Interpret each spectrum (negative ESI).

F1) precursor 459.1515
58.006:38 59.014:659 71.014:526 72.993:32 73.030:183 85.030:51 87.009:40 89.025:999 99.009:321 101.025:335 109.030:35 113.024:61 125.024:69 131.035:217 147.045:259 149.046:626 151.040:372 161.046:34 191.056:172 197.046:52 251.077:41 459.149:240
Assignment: C20H27O12-; most likely C20H28O12 as [M-H]-. No structure assigned. Estimated probability 0.98. CE 27.5.
Fragment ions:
- 59.014 C2H3O2-
- 71.014 C3H3O2-
- 73.030 C3H5O2-
- 85.030 C4H5O2-
- 87.009 C3H3O3-
- 89.025 C3H5O3-
- 99.009 C4H3O3-
- 101.025 C4H5O3-
- 113.024 C5H5O3-
- 125.024 C6H5O3-
- 131.035 C5H7O4-
- 147.045 C9H7O2-
- 149.046 C5H9O5-
- 151.040 C8H7O3-
- 191.056 C7H11O6-
- 197.046 C9H9O5-
- 251.077 C9H15O8-
- 459.149 precursor
Ranked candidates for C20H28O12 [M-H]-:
- OCC1(O)COC(OCC2OC(OCCc3ccc4c(c3)OCO4)C(O)C(O)C2O)C1O (in silico) 11%
- other 89%

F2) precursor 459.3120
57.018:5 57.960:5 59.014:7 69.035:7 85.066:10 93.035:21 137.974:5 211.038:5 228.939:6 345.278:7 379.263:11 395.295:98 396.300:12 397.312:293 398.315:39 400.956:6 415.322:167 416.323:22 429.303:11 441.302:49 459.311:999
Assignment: C28H43O5-; most likely C28H44O5 as [M-H]-. No structure assigned. Estimated probability 0.91. CE 27.5.
Fragment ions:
- 93.035 C6H5O-
- 395.295 C27H39O2- (CH2O2 + H2O lost)
- 397.312 C27H41O2- (CH2O3 lost)
- 415.322 C27H43O3- (CO2 lost)
- 441.302 C28H41O4- (H2O lost)
- 459.311 precursor

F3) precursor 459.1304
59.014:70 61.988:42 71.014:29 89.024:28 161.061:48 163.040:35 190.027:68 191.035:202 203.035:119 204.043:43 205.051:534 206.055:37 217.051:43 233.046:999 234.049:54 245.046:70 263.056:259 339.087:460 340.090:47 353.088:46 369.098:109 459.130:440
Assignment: C23H23O10-; most likely C23H24O10 as [M-H]-. No structure assigned. Estimated probability 0.98. CE 27.5.
Fragment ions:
- 59.014 C2H3O2-
- 161.061 C10H9O2-
- 191.035 C10H7O4-
- 203.035 C11H7O4-
- 205.051 C11H9O4-
- 217.051 C12H9O4-
- 233.046 C12H9O5-
- 245.046 C13H9O5-
- 263.056 C13H11O6-
- 339.087 C19H15O6-
- 353.088 C16H17O9-
- 369.098 C20H17O7- (C3H6O3 lost)
- 459.130 precursor

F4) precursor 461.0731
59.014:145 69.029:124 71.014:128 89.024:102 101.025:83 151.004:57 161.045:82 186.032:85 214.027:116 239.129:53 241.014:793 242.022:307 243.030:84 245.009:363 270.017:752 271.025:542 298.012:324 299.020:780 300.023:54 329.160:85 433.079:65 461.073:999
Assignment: C21H17O12-; most likely C21H18O12 as [M-H]-. No structure assigned. Estimated probability 0.99. CE 27.5.
Fragment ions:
- 59.014 C2H3O2-
- 71.014 C3H3O2-
- 89.024 C3H5O3-
- 101.025 C4H5O3-
- 161.045 C6H9O5-
- 186.032 C11H6O3-•
- 243.030 C13H7O5-
- 433.079 C20H17O11- (CO lost)
- 461.073 precursor

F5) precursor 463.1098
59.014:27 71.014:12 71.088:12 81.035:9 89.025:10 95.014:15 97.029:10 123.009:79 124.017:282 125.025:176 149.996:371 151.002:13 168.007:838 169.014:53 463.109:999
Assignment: C18H23O14-; most likely C18H24O14 as [M-H]-. No structure assigned. Estimated probability 0.99. CE 27.5.
Fragment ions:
- 124.017 C6H4O3-•
- 125.025 C6H5O3-
- 168.007 C7H4O5-•
- 169.014 C7H5O5-
- 463.109 precursor

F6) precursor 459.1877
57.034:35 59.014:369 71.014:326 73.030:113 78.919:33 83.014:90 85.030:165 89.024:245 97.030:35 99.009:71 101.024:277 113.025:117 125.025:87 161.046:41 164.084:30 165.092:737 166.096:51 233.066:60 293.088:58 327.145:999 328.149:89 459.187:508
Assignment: [M-H]- of C21H32O11; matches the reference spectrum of c1cc(O)ccc1CCC(C)OC1OC(COC2OCC(O)(CO)C2O)C(O)C(O)C1O. Alternative with the same formula: 4-(4-Hydroxyphenyl)-2-butanyl 6-O-[(4xi)-alpha-L-threo-pentofuranosyl]-beta-D-glucopyranoside (CC(CCc1ccc(O)cc1)OC1OC(COC2OC(CO)C(O)C2O)C(O)C(O)C1O). CE 27.5.
Fragment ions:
- 57.034 C3H5O-
- 59.014 C2H3O2-
- 71.014 C3H3O2-
- 73.030 C3H5O2-
- 83.014 C4H3O2-
- 85.030 C4H5O2-
- 89.024 C3H5O3-
- 97.030 C5H5O2-
- 99.009 C4H3O3-
- 101.024 C4H5O3-
- 113.025 C5H5O3-
- 125.025 C6H5O3-
- 161.046 C6H9O5-
- 165.092 C10H13O2-
- 233.066 C9H13O7-
- 327.145 C16H23O7-
- 459.187 precursor

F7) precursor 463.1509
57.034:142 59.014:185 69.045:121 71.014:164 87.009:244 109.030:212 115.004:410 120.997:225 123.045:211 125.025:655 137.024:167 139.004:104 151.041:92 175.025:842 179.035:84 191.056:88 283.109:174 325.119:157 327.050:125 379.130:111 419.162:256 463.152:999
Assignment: C25H23N2O7-; most likely C25H24N2O7 as [M-H]-. No structure assigned. Estimated probability 0.95. CE 27.5.
Fragment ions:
- 57.034 C3H5O-
- 59.014 C2H3O2-
- 69.045 C3H5N2-
- 71.014 C3H3O2-
- 87.009 C3H3O3-
- 109.030 C6H5O2-
- 115.004 C4H3O4-
- 123.045 C7H7O2-
- 125.025 C6H5O3-
- 137.024 C7H5O3-
- 151.041 C8H7O3-
- 175.025 C6H7O6-
- 179.035 C9H7O4-
- 191.056 C7H11O6-
- 283.109 C16H15N2O3-
- 379.130 C21H19N2O5- (C4H4O2 lost)
- 419.162 C24H23N2O5- (CO2 lost)
- 463.152 precursor

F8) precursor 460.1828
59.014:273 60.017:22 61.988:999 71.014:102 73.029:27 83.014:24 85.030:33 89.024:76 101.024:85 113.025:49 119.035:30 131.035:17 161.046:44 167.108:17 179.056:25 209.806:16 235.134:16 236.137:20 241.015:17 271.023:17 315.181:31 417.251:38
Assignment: Best ion formula, uncertain: C20H30NO11-. Estimated probability 0.58. CE 27.5.
Fragment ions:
- 59.014 C2H3O2-
- 71.014 C3H3O2-
- 89.024 C3H5O3-
- 101.024 C4H5O3-
- 113.025 C5H5O3-
- 161.046 C6H9O5-

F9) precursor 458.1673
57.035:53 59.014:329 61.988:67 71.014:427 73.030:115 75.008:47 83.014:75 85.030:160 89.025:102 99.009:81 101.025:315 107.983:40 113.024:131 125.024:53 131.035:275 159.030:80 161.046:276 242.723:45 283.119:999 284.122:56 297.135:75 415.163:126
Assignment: Best ion formula, uncertain: C20H28NO11-. Estimated probability 0.64. CE 27.5.
Fragment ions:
- 57.035 C3H5O-
- 59.014 C2H3O2-
- 71.014 C3H3O2-
- 73.030 C3H5O2-
- 75.008 C2H3O3-
- 83.014 C4H3O2-
- 85.030 C4H5O2-
- 89.025 C3H5O3-
- 99.009 C4H3O3-
- 101.025 C4H5O3-
- 113.024 C5H5O3-
- 125.024 C6H5O3-
- 131.035 C5H7O4-
- 159.030 C6H7O5-
- 161.046 C6H9O5-
- 283.119 C14H19O6-
- 297.135 C15H21O6-
- 415.163 C19H27O10- (HNCO lost)

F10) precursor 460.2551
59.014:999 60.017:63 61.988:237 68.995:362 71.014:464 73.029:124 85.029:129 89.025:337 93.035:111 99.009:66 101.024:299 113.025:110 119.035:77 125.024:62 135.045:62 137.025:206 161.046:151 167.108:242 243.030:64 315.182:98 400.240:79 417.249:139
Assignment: Composition C22H38NO9-; not identified further. Estimated probability 0.97. CE 27.5.
Fragment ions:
- 59.014 C2H3O2-
- 71.014 C3H3O2-
- 73.029 C3H5O2-
- 85.029 C4H5O2-
- 89.025 C3H5O3-
- 93.035 C6H5O-
- 99.009 C4H3O3-
- 101.024 C4H5O3-
- 113.025 C5H5O3-
- 119.035 C4H7O4-
- 125.024 C6H5O3-
- 135.045 C8H7O2-
- 137.025 C7H5O3-
- 161.046 C6H9O5-
- 167.108 C10H15O2-
- 243.030 C13H7O5-
- 315.182 C16H27O6-
- 417.249 C21H37O8- (HNCO lost)

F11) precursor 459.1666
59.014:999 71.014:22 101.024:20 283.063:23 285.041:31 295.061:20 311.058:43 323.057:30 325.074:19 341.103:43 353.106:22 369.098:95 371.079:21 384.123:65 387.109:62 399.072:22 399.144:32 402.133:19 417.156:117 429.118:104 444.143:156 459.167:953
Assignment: C24H27O9-; most likely C24H28O9 as [M-H]-. No structure assigned. Estimated probability 1.00. CE 27.5.
Fragment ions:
- 59.014 C2H3O2-
- 341.103 C19H17O6-
- 369.098 C20H17O7- (C4H10O2 lost)
- 387.109 C20H19O8- (C4H8O lost)
- 417.156 C22H25O8- (C2H2O lost)
- 444.143 C23H24O9-•
- 459.167 precursor

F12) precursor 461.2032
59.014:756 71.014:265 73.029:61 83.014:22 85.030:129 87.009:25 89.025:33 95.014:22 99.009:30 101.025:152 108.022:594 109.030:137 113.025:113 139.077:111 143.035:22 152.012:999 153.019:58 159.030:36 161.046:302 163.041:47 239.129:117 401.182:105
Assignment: Best ion formula, uncertain: C21H33O11-. Estimated probability 0.86. CE 27.5.
Fragment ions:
- 59.014 C2H3O2-
- 71.014 C3H3O2-
- 73.029 C3H5O2-
- 85.030 C4H5O2-
- 101.025 C4H5O3-
- 108.022 C6H4O2-•
- 109.030 C6H5O2-
- 113.025 C5H5O3-
- 139.077 C8H11O2-
- 152.012 C7H4O4-•
- 161.046 C6H9O5-
- 163.041 C9H7O3-
- 239.129 C13H19O4-
- 401.182 C19H29O9- (C2H4O2 lost)

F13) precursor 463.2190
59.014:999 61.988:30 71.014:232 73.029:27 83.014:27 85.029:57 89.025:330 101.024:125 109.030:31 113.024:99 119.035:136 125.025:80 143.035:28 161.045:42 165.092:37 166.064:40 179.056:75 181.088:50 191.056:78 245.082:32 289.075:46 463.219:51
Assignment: Composition C21H35O11-; not identified further. Estimated probability 0.99. CE 27.5.
Fragment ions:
- 59.014 C2H3O2-
- 71.014 C3H3O2-
- 85.029 C4H5O2-
- 89.025 C3H5O3-
- 101.024 C4H5O3-
- 113.024 C5H5O3-
- 119.035 C4H7O4-
- 125.025 C6H5O3-
- 161.045 C6H9O5-
- 179.056 C6H11O6-
- 181.088 C10H13O3-
- 191.056 C7H11O6-
- 463.219 precursor

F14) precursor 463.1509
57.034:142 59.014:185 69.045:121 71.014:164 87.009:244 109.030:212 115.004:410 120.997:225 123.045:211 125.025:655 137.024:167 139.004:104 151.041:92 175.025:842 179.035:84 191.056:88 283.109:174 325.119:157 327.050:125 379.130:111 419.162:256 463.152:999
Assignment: C25H23N2O7-; most likely C25H24N2O7 as [M-H]-. No structure assigned. Estimated probability 0.95. CE 27.5.
Fragment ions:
- 57.034 C3H5O-
- 59.014 C2H3O2-
- 69.045 C3H5N2-
- 71.014 C3H3O2-
- 87.009 C3H3O3-
- 109.030 C6H5O2-
- 115.004 C4H3O4-
- 123.045 C7H7O2-
- 125.025 C6H5O3-
- 137.024 C7H5O3-
- 151.041 C8H7O3-
- 175.025 C6H7O6-
- 179.035 C9H7O4-
- 191.056 C7H11O6-
- 283.109 C16H15N2O3-
- 379.130 C21H19N2O5- (C4H4O2 lost)
- 419.162 C24H23N2O5- (CO2 lost)
- 463.152 precursor

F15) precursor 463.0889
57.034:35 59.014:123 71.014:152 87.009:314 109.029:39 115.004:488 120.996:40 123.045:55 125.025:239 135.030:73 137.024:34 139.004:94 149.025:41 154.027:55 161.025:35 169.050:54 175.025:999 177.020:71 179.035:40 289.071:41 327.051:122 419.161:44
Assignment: C21H19O12-; most likely C21H20O12 as [M-H]-. No structure assigned. Estimated probability 0.94. CE 27.5.
Fragment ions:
- 59.014 C2H3O2-
- 71.014 C3H3O2-
- 87.009 C3H3O3-
- 115.004 C4H3O4-
- 123.045 C7H7O2-
- 125.025 C6H5O3-
- 135.030 C4H7O5-
- 149.025 C8H5O3-
- 169.050 C8H9O4-
- 175.025 C6H7O6-
- 177.020 C9H5O4-
- 179.035 C9H7O4-
- 289.071 C15H13O6-
- 327.051 C17H11O7-

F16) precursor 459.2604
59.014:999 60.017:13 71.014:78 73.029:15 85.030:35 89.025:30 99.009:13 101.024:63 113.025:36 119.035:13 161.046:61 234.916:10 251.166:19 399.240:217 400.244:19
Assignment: Composition C23H39O9-; not identified further. Estimated probability 0.93. CE 27.5.
Fragment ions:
- 59.014 C2H3O2-
- 71.014 C3H3O2-
- 101.024 C4H5O3-
- 161.046 C6H9O5-
- 399.240 C21H35O7- (C2H4O2 lost)

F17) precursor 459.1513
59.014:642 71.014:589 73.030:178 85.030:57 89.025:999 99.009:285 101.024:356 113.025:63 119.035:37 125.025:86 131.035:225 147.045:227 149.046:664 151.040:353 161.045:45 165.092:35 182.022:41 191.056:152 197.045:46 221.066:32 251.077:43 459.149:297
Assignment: C20H27O12-; most likely C20H28O12 as [M-H]-. No structure assigned. Likely class: Organooxygen compounds. Estimated probability 0.98. CE 27.5.
Fragment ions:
- 59.014 C2H3O2-
- 71.014 C3H3O2-
- 73.030 C3H5O2-
- 85.030 C4H5O2-
- 89.025 C3H5O3-
- 99.009 C4H3O3-
- 101.024 C4H5O3-
- 113.025 C5H5O3-
- 125.025 C6H5O3-
- 131.035 C5H7O4-
- 147.045 C9H7O2-
- 149.046 C5H9O5-
- 151.040 C8H7O3-
- 161.045 C6H9O5-
- 191.056 C7H11O6-
- 197.045 C9H9O5-
- 251.077 C9H15O8-
- 459.149 precursor
Ranked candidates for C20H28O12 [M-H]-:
- OCC1(O)COC(OCC2OC(OCCc3ccc4c(c3)OCO4)C(O)C(O)C2O)C1O (in silico) 11%
- other 89%

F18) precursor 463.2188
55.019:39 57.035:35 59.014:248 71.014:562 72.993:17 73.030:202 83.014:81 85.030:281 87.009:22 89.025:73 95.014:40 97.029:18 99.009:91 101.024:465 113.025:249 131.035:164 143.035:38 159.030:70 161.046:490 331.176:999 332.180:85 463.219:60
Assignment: C21H35O11-; most likely C21H36O11 as [M-H]-. No structure assigned. Estimated probability 0.95. CE 27.5.
Fragment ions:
- 59.014 C2H3O2-
- 71.014 C3H3O2-
- 73.030 C3H5O2-
- 83.014 C4H3O2-
- 85.030 C4H5O2-
- 89.025 C3H5O3-
- 95.014 C5H3O2-
- 99.009 C4H3O3-
- 101.024 C4H5O3-
- 113.025 C5H5O3-
- 131.035 C5H7O4-
- 159.030 C6H7O5-
- 161.046 C6H9O5-
- 331.176 C16H27O7-
- 463.219 precursor

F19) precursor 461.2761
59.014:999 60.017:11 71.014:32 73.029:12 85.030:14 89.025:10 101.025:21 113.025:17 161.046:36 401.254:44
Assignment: Best ion formula, uncertain: C23H41O9-. Estimated probability 0.83. CE 27.5.
Fragment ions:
- 59.014 C2H3O2-
- 401.254 C21H37O7- (C2H4O2 lost)

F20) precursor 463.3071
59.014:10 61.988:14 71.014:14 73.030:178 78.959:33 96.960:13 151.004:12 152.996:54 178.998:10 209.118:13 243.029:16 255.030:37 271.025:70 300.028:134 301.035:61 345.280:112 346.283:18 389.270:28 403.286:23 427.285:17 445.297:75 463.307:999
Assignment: Composition C27H43O6-; not identified further. Estimated probability 0.93. CE 27.5.
Fragment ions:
- 59.014 C2H3O2-
- 71.014 C3H3O2-
- 73.030 C3H5O2-
- 209.118 C12H17O3-
- 345.280 C23H37O2-
- 389.270 C24H37O4- (C3H6O2 lost)
- 403.286 C25H39O4- (C2H4O2 lost)
- 427.285 C27H39O4- (2 H2O lost)
- 445.297 C27H41O5- (H2O lost)
- 463.307 precursor

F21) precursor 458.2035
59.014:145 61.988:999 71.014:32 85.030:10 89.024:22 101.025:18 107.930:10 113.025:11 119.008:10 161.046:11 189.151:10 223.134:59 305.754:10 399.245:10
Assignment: The ion is best explained as C21H32NO10-. CE 27.5.
Fragment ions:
- 59.014 C2H3O2-
- 223.134 C13H19O3-

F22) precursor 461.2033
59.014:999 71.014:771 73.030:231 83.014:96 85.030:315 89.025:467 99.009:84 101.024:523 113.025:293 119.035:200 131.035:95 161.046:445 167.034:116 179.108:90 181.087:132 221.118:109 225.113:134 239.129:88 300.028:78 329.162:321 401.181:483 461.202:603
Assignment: Composition C21H33O11-; not identified further. Estimated probability 1.00. CE 27.5.
Fragment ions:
- 59.014 C2H3O2-
- 71.014 C3H3O2-
- 73.030 C3H5O2-
- 83.014 C4H3O2-
- 85.030 C4H5O2-
- 89.025 C3H5O3-
- 99.009 C4H3O3-
- 101.024 C4H5O3-
- 113.025 C5H5O3-
- 119.035 C4H7O4-
- 131.035 C5H7O4-
- 161.046 C6H9O5-
- 167.034 C8H7O4-
- 179.108 C11H15O2-
- 181.087 C10H13O3-
- 221.118 C13H17O3-
- 225.113 C12H17O4-
- 239.129 C13H19O4-
- 329.162 C16H25O7-
- 461.202 precursor

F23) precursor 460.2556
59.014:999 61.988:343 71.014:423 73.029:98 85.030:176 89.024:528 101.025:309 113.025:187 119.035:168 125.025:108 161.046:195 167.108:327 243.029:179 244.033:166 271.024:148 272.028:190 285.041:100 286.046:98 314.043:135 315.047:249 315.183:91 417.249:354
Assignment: Composition C22H38NO9-; not identified further. Estimated probability 0.97. CE 27.5.
Fragment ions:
- 59.014 C2H3O2-
- 71.014 C3H3O2-
- 73.029 C3H5O2-
- 85.030 C4H5O2-
- 89.024 C3H5O3-
- 101.025 C4H5O3-
- 113.025 C5H5O3-
- 119.035 C4H7O4-
- 125.025 C6H5O3-
- 161.046 C6H9O5-
- 167.108 C10H15O2-
- 315.183 C16H27O6-
- 417.249 C21H37O8- (HNCO lost)

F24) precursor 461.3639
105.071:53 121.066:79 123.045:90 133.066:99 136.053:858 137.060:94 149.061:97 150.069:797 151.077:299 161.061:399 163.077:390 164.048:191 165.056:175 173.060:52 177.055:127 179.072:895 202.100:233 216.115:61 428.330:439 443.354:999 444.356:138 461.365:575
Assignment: Composition C29H49O4-; not identified further. Likely class: Prenol lipids. Estimated probability 1.00. CE 27.5.
Fragment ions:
- 105.071 C8H9-
- 121.066 C8H9O-
- 123.045 C7H7O2-
- 133.066 C9H9O-
- 136.053 C8H8O2-•
- 137.060 C8H9O2-
- 149.061 C9H9O2-
- 150.069 C9H10O2-•
- 151.077 C9H11O2-
- 161.061 C10H9O2-
- 163.077 C10H11O2-
- 164.048 C9H8O3-•
- 165.056 C9H9O3-
- 173.060 C11H9O2-
- 177.055 C10H9O3-
- 179.072 C10H11O3-
- 202.100 C13H14O2-•
- 428.330 C28H44O3-•
- 443.354 C29H47O3- (H2O lost)
- 461.365 precursor

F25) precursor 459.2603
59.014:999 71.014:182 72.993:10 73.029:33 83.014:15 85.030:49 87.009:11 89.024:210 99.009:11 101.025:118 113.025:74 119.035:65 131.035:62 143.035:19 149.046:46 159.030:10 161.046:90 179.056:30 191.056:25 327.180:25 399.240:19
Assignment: C23H39O9-; most likely C23H40O9 as [M-H]-. No structure assigned. Estimated probability 0.73. CE 27.5.
Fragment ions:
- 59.014 C2H3O2-
- 71.014 C3H3O2-
- 85.030 C4H5O2-
- 89.024 C3H5O3-
- 101.025 C4H5O3-
- 113.025 C5H5O3-
- 119.035 C4H7O4-
- 131.035 C5H7O4-
- 149.046 C5H9O5-
- 161.046 C6H9O5-

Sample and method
Source given for the study: Schisandra chinensis
Acquired on: Q Exactive
Dataset: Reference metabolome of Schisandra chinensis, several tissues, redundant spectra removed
